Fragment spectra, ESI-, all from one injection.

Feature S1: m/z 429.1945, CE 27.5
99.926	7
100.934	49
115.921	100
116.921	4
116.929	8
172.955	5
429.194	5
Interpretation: Unassigned.

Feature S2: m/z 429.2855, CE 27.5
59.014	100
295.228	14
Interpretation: Best ion formula, uncertain: C23H41O7-. Confidence 0.67.

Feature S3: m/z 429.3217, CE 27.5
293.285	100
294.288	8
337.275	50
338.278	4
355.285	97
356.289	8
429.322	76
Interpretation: Ion formula C24H45O6-; adduct and structure open. Confidence 0.97.

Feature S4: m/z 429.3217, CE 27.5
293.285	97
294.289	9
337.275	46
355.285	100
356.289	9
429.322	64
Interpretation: Ion formula C24H45O6-; adduct and structure open. Confidence 0.97.

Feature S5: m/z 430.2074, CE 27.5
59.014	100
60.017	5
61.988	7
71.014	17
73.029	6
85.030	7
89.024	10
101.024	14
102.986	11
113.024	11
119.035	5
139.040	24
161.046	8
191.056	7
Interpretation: Ion formula C20H32NO9-; adduct and structure open. Confidence 0.96.

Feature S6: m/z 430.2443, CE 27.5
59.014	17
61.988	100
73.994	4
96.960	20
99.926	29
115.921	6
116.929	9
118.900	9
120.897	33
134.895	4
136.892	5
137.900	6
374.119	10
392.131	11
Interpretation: No confident match or formula.

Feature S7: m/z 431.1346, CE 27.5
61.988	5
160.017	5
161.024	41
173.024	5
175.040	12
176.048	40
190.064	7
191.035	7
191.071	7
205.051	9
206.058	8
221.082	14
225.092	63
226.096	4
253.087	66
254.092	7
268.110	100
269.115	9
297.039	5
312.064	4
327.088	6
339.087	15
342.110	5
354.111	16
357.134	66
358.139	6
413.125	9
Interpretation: Likely formula C22H24O9 ([M-H]-, ion C22H23O9-). Confidence 0.94.
Ranked candidates for C22H24O9 [M-H]-: 13% COc1cc(C2OC(=O)C3C(c4cc(OC)c(O)c(OC)c4)OCC23)cc(OC)c1O (in silico); 6% COc1cc(C2c3c(cc(OC)c(O)c3OC)C=C(C(=O)O)C2CO)cc(OC)c1O; 81% other

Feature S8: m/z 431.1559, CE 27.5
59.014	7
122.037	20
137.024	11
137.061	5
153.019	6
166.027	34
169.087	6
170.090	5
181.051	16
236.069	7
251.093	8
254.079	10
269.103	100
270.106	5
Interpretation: Likely formula C19H28O11 ([M-H]-, ion C19H27O11-). Confidence 0.99.

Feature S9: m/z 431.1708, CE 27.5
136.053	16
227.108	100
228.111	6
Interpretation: Likely formula C23H28O8 ([M-H]-, ion C23H27O8-). Confidence 0.90.

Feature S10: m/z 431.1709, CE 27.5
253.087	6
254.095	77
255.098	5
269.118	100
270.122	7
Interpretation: Likely formula C23H28O8 ([M-H]-, ion C23H27O8-). Confidence 0.96.

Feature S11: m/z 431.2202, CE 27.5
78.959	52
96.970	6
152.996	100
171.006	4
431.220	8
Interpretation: Lipid LPA 18:3 (C21H37O7P, [M-H]-); chains and positions are not fixed. Confidence 0.97.

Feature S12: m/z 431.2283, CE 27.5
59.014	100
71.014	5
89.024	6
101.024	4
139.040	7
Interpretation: Ion formula C21H35O9-; adduct and structure open. Confidence 1.00.

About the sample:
Species named by the depositors: Stemona japonica
MS platform: Q Exactive
Project: Reference metabolome of Stemona japonica, several tissues, redundant spectra removed
